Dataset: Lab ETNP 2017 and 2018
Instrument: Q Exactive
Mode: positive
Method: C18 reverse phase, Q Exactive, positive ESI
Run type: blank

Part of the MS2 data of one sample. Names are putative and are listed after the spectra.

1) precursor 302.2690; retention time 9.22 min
88.076/8 [C4H10NO+];102.091/5 [C5H12NO+];134.082/2 [C5H12NO3+];140.935/1;145.871/1;212.237/1 [C14H30N+ (C3H6O3 lost)];230.248/15 [C14H32NO+ (C3H4O2 lost)];256.264/23 [C16H34NO+ (CH2O2 lost)];267.195/1;274.274/1;284.259/2 [C17H34NO2+ (H2O lost)];302.269/100 [C17H36NO3+ (precursor)]
2) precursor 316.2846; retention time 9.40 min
81.070/42 [C6H9+];83.086/31 [C6H11+];87.044/76 [C4H7O2+];88.076/10 [C4H10NO+];95.086/42 [C7H11+];97.101/34 [C7H13+];102.091/10 [C5H12NO+];107.086/9 [C8H11+];109.101/29 [C8H13+];111.117/11 [C8H15+];119.086/10 [C9H11+];121.101/12 [C9H13+];123.117/15 [C9H15+];133.101/17 [C10H13+];135.117/7 [C10H15+];147.117/12 [C11H15+];149.132/7 [C11H17+];155.143/10 [C10H19O+];161.133/14 [C12H17+];163.148/10 [C12H19+];175.148/8;230.248/7 [C14H32NO+ (C4H6O2 lost)];245.227/35 [C18H29+ (H9NO3 lost)];256.263/68 [C16H34NO+ (C2H4O2 lost)];263.237/29 [C18H31O+ (2 H2O + NH3 lost)];269.267/18;280.264/15 [C18H34NO+ (2 H2O lost)];316.285/100 [C18H38NO3+ (precursor)]
3) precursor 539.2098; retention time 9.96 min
92.958/3;101.043/2;107.869/3;195.063/29 [C8H12NaO4+];281.100/47 [C12H18NaO6+];367.136/22 [C16H24NaO8+];427.206/3;453.175/18;539.210/100 [C24H36NaO12+ (precursor)]
4) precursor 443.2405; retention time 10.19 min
81.070/1;109.101/1;127.112/3 [C8H15O+];167.104/14 [C8H16NaO2+];169.120/14 [C8H18NaO2+];171.005/3;189.016/13 [C8H6NaO4+];315.120/15 [C16H20NaO5+];317.136/37 [C16H22NaO5+];390.806/1;443.241/100 [C24H36NaO6+ (precursor)]
5) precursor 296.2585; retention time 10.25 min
79.054/6 [C6H7+];81.070/34 [C6H9+];83.086/8 [C6H11+];91.054/6 [C7H7+];93.070/12 [C7H9+];95.086/30 [C7H11+];107.086/11 [C8H11+];109.101/42 [C8H13+];119.086/15 [C9H11+];121.101/11 [C9H13+];123.117/15 [C9H15+];127.112/100 [C8H15O+];133.101/7 [C10H13+];135.117/32 [C10H15+];137.096/10 [C9H13O+];137.133/6 [C10H17+];149.132/5 [C11H17+];153.127/20 [C10H17O+];155.143/6 [C10H19O+];169.122/51 [C10H17O2+];170.154/6 [C10H20NO+];181.159/5 [C12H21O+];195.138/4 [C12H19O2+];233.226/4 [C17H29+ (CH5NO2 lost)];243.211/6 [C18H27+ (2 H2O + NH3 lost)];261.221/15 [C18H29O+ (H2O + NH3 lost)];279.232/86 [C18H31O2+ (NH3 lost)];296.259/21 [C18H34NO2+ (precursor)]
6) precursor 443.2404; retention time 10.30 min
121.102/1;127.112/1 [C8H15O+];167.104/8 [C8H16NaO2+];169.120/4 [C8H18NaO2+];171.005/1;189.016/7 [C8H6NaO4+];315.120/16 [C16H20NaO5+];317.136/10 [C16H22NaO5+];443.241/100 [C24H36NaO6+ (precursor)]
7) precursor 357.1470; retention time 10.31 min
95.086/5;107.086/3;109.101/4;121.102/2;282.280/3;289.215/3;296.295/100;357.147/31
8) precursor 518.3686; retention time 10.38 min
85.101/31 [C6H13+];87.044/8 [C4H7O2+];89.060/100;91.054/4;104.107/2;107.070/3;109.029/14 [C6H5O2+];109.065/8 [C7H9O+];131.070/3;133.086/77;137.060/98 [C8H9O2+];163.075/19 [C10H11O2+];165.091/5 [C10H13O2+];175.112/3;177.112/19;181.086/49 [C10H13O3+];225.113/17 [C12H17O4+];235.169/3;239.148/5 [C10H23O6+];242.284/5 [C16H36N+];263.202/5;269.138/11 [C14H21O5+];287.149/6 [C14H23O6+];307.227/21;331.175/4 [C16H27O7+];351.252/3;375.202/57 [C18H31O8+];501.342/23 [C27H49O8+ (NH3 lost)]
9) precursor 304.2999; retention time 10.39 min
91.054/47 [C7H7+];212.237/25 [C14H30N+ (C7H8 lost)];304.300/100 [C21H38N+ (precursor)]
10) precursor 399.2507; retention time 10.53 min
83.086/25 [C6H11+];98.984/18 [H4O4P+];101.096/33 [C6H13O+];125.000/4 [C2H6O4P+];142.123/5;143.010/15 [C2H8O5P+];199.073/100 [C6H16O5P+];243.100/3 [C8H20O6P+];287.054/3;296.295/7;299.162/39 [C12H28O6P+];358.151/6;399.250/7 [C18H40O7P+ (precursor)]
11) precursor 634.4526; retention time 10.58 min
85.101/2 [C6H13+];87.044/17 [C4H7O2+];89.060/100 [C4H9O2+];93.070/3 [C7H9+];121.065/22 [C8H9O+];130.086/3;131.070/7 [C6H11O3+];133.086/67 [C6H13O3+];135.080/4 [C9H11O+];147.080/12 [C10H11O+];149.096/4 [C10H13O+];163.112/6 [C11H15O+];165.091/14 [C10H13O2+];167.106/2;175.096/3 [C8H15O4+];177.112/19 [C8H17O4+];191.107/4 [C12H15O2+];193.122/2 [C12H17O2+];209.117/5 [C12H17O3+];211.133/2 [C12H19O3+];221.138/3 [C10H21O5+];247.206/32 [C17H27O+];273.222/3 [C19H29O+];291.232/36 [C19H31O2+];335.258/7 [C21H35O3+];491.286/5 [C24H43O10+];617.426/12 [C33H61O10+ (NH3 lost)];634.452/6 [C33H64NO10+ (precursor)]
12) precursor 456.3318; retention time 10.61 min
83.086/20 [C6H11+];85.101/25 [C6H13+];87.044/92 [C4H7O2+];89.060/96;93.070/13 [C7H9+];121.065/100 [C8H9O+];125.132/18 [C9H17+];131.070/8 [C6H11O3+];133.065/15 [C9H9O+];133.086/69;135.080/26 [C9H11O+];147.081/19 [C10H11O+];149.096/8 [C10H13O+];161.096/13 [C11H13O+];163.076/10 [C10H11O2+];165.091/65 [C10H13O2+];177.113/11;207.101/19 [C12H15O3+];209.117/24 [C12H17O3+];245.191/23 [C17H25O+];247.205/12 [C17H27O+];289.217/27;291.233/17 [C19H31O2+];315.181/81 [C16H27O6+];333.243/19;415.209/12;439.307/38 [C25H43O6+ (NH3 lost)];456.335/10 [C25H46NO6+ (precursor)]
13) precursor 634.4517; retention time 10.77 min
85.101/14 [C6H13+];87.044/15 [C4H7O2+];89.060/100 [C4H9O2+];91.054/3 [C7H7+ benzyl/tropylium];93.070/3 [C7H9+];119.049/3 [C8H7O+];121.065/28 [C8H9O+];130.086/2;131.070/6 [C6H11O3+];133.086/66 [C6H13O3+];135.080/20 [C9H11O+];147.080/15 [C10H11O+];149.096/13 [C10H13O+];163.112/9 [C11H15O+];165.091/12 [C10H13O2+];175.097/3 [C8H15O4+];177.112/17 [C8H17O4+];191.107/3 [C12H15O2+];193.122/3 [C12H17O2+];209.117/5 [C12H17O3+];221.138/3 [C10H21O5+];247.206/17 [C17H27O+];273.221/3 [C19H29O+];291.232/37 [C19H31O2+];335.258/6 [C21H35O3+];491.287/3 [C24H43O10+];617.426/8 [C33H61O10+ (NH3 lost)];634.454/3 [C33H64NO10+ (precursor)]
14) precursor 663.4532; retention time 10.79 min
327.078/25;383.141/44 [C22H24O4P+];439.203/59 [C26H32O4P+];495.266/100 [C30H40O4P+];551.329/53 [C34H48O4P+];607.391/30 [C38H56O4P+ (C4H8 lost)];663.455/7 [C42H64O4P+ (precursor)]
15) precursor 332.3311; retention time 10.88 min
91.054/46 [C7H7+];119.086/1;240.269/27 [C16H34N+ (C7H8 lost)];332.331/100 [C23H42N+ (precursor)]
16) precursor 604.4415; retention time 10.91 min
85.101/23 [C6H13+];87.044/38 [C4H7O2+];89.060/100;93.070/4 [C7H9+];119.049/3;121.065/40 [C8H9O+];130.086/3;131.070/6 [C6H11O3+];133.086/70;135.080/12 [C9H11O+];147.080/11 [C10H11O+];149.096/11 [C10H13O+];163.075/8 [C10H11O2+];163.112/8 [C11H15O+];165.091/18 [C10H13O2+];177.112/19;177.128/57 [C12H17O+];191.106/5 [C12H15O2+];207.102/31 [C12H15O3+];209.117/9 [C12H17O3+];219.139/4;261.222/17 [C18H29O+];263.164/33 [C16H23O3+];305.248/35 [C20H33O2+];349.273/6;447.259/9 [C22H39O9+];587.415/12 [C32H59O9+ (NH3 lost)];604.433/3
17) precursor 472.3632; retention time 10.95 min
85.101/34 [C6H13+];87.044/7 [C4H7O2+];89.060/100;91.054/4;93.070/10 [C7H9+];95.049/3;107.070/3;119.049/4;119.086/2;121.065/97 [C8H9O+];130.086/2;133.086/75;135.080/13 [C9H11O+];139.075/2;147.080/12 [C10H11O+];149.096/11 [C10H13O+];163.112/5 [C11H15O+];165.091/64 [C10H13O2+];177.112/12;197.116/2;209.117/25 [C12H17O3+];227.128/6 [C12H19O4+];261.221/13;271.154/4 [C14H23O5+];305.247/24;315.180/93 [C16H27O6+];349.274/3;455.337/23 [C26H47O6+ (NH3 lost)]
18) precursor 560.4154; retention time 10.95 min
85.101/23 [C6H13+];87.044/19 [C4H7O2+];89.060/100;91.054/4;93.070/6 [C7H9+];103.039/6 [C4H7O3+];107.071/4;119.049/4 [C8H7O+];119.086/3;121.065/49 [C8H9O+];130.086/3;131.070/5 [C6H11O3+];133.086/70;135.080/19 [C9H11O+];147.081/14 [C10H11O+];149.096/19 [C10H13O+];163.112/8 [C11H15O+];165.091/25 [C10H13O2+];177.112/18;191.107/3;209.117/14 [C12H17O3+];211.132/3;261.221/14 [C18H29O+];305.247/29 [C20H33O2+];315.180/3;349.275/7;403.233/17 [C20H35O8+];543.388/17 [C30H55O8+ (NH3 lost)]
19) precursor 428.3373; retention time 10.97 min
83.086/3;85.101/33 [C6H13+];87.044/13 [C4H7O2+];89.060/68;91.054/4;93.070/12 [C7H9+];95.049/4;95.085/3;109.101/2;121.065/86 [C8H9O+];133.065/3;133.086/36;135.081/10 [C9H11O+];147.081/8 [C10H11O+];149.096/8 [C10H13O+];165.091/58 [C10H13O2+];177.112/10;183.102/6 [C10H15O3+];209.117/15 [C12H17O3+];221.118/4 [C13H17O3+];227.129/4 [C12H19O4+];261.221/4;271.154/100 [C14H23O5+];305.247/8;309.278/6 [C20H37O2+];324.324/4;325.329/19;411.311/13 [C24H43O5+ (NH3 lost)]
20) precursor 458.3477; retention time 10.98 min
83.086/7 [C6H11+];85.101/28 [C6H13+];87.044/5 [C4H7O2+];89.060/95;91.054/4;93.070/10 [C7H9+];95.049/3;100.112/3;109.101/3;118.123/11;119.049/3;121.065/83 [C8H9O+];130.086/3;133.086/71;135.081/4 [C9H11O+];147.080/11 [C10H11O+];149.096/5 [C10H13O+];163.112/4;165.091/58 [C10H13O2+];177.112/12;209.117/26 [C12H17O3+];227.128/6 [C12H19O4+];247.206/18 [C17H27O+];270.243/15 [C16H32NO2+];271.154/5 [C14H23O5+];291.232/26;315.180/100 [C16H27O6+];441.321/24 [C25H45O6+ (NH3 lost)]
21) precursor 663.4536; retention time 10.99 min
89.060/3;327.078/27;383.141/42 [C22H24O4P+];439.203/57 [C26H32O4P+];495.266/100 [C30H40O4P+];551.328/52 [C34H48O4P+];607.391/31 [C38H56O4P+ (C4H8 lost)];663.455/8 [C42H64O4P+ (precursor)]
22) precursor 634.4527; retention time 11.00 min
85.101/36 [C6H13+];87.044/51 [C4H7O2+];89.060/100 [C4H9O2+];91.054/4 [C7H7+ benzyl/tropylium];93.070/5 [C7H9+];105.070/4;121.065/21 [C8H9O+];131.070/12 [C6H11O3+];133.086/65 [C6H13O3+];135.080/11 [C9H11O+];147.080/13 [C10H11O+];149.096/9 [C10H13O+];161.096/6;163.112/7 [C11H15O+];165.091/14 [C10H13O2+];175.097/8 [C8H15O4+];177.112/17 [C8H17O4+];179.107/4;193.123/3 [C12H17O2+];209.117/6 [C12H17O3+];247.206/33 [C17H27O+];261.222/7;273.221/4 [C19H29O+];291.232/42 [C19H31O2+];333.243/6;335.258/4 [C21H35O3+];617.426/8 [C33H61O10+ (NH3 lost)];634.454/17 [C33H64NO10+ (precursor)]

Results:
1 (302.2690): C17H36NO3+; most likely C17H35NO3 as [M+H]+. No structure assigned. Confidence 0.76.
Chance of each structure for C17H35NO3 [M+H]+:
- 2-[dodecyl(2-hydroxyethyl)amino]propanoic acid, CCCCCCCCCCCCN(CCO)C(C)C(=O)O: 0.28
- something else: 0.72
2 (316.2846): The ion is C18H38NO3+.
3 (539.2098): The ion is C24H36NaO12+.
4 (443.2405): C24H36NaO6+; most likely C24H36O6 as [M+Na]+. No structure assigned. Confidence 0.99.
5 (296.2585): The ion is C18H34NO2+. Confidence 0.98.
6 (443.2404): C24H36NaO6+; most likely C24H36O6 as [M+Na]+. No structure assigned.
7 (357.1470): No confident match or formula.
8 (518.3686): C27H52NO8+; most likely C27H48O8 as [M+NH4]+. No structure assigned. Confidence 1.00.
9 (304.2999): The ion is C21H38N+. Class: Benzene and substituted derivatives. Confidence 1.00.
10 (399.2507): C18H39O7P, [M+H]+: Tri(butoxyethyl)phosphate or an isomer (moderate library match). CCCCOCCOP(=O)(OCCOCCCC)OCCOCCCC
11 (634.4526): [M+NH4]+ of Nonoxynol-9 (C33H60O10); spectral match. CCCCCCCCCc1ccc(OCCOCCOCCOCCOCCOCCOCCOCCOCCO)cc1
12 (456.3318): Tentative composition C25H46NO6+. Confidence 0.85.
13 (634.4517): Level 2: Nonoxynol-9 | C33H60O10 | [M+NH4]+ | CCCCCCCCCc1ccc(OCCOCCOCCOCCOCCOCCOCCOCCOCCO)cc1
14 (663.4532): Neutral formula C42H63O4P ([M+H]+); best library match Tris(2,4-di-tert-butylphenyl)phosphate, SMILES CC(C)(C)c1ccc(OP(=O)(Oc2ccc(C(C)(C)C)cc2C(C)(C)C)Oc2ccc(C(C)(C)C)cc2C(C)(C)C)c(C(C)(C)C)c1.
15 (332.3311): [M]+ of C23H42N: Benzyl-dimethyl-tetradecylammonium, CCCCCCCCCCCCCC[N+](C)(C)Cc1ccccc1, or an isomer much like it. Confidence 0.99.
Chance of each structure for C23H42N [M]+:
- Benzyl-dimethyl-tetradecylammonium, CCCCCCCCCCCCCC[N+](C)(C)Cc1ccccc1: 0.99
- something else: 0.01
16 (604.4415): C32H62NO9+; most likely C32H58O9 as [M+NH4]+. No structure assigned. Class: Benzene and substituted derivatives. Confidence 0.98.
17 (472.3632): The ion is C26H50NO6+. Confidence 1.00.
18 (560.4154): C30H58NO8+; most likely C30H54O8 as [M+NH4]+. No structure assigned.
19 (428.3373): The ion is C24H46NO5+.
20 (458.3477): The ion is C25H48NO6+. Class: Benzene and substituted derivatives.
21 (663.4536): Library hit: Tris(2,4-di-tert-butylphenyl)phosphate; C42H63O4P; [M+H]+; CC(C)(C)c1ccc(OP(=O)(Oc2ccc(C(C)(C)C)cc2C(C)(C)C)Oc2ccc(C(C)(C)C)cc2C(C)(C)C)c(C(C)(C)C)c1.
22 (634.4527): [M+NH4]+, C33H60O10, CCCCCCCCCc1ccc(OCCOCCOCCOCCOCCOCCOCCOCCOCCO)cc1, Nonoxynol-9 [level 2]
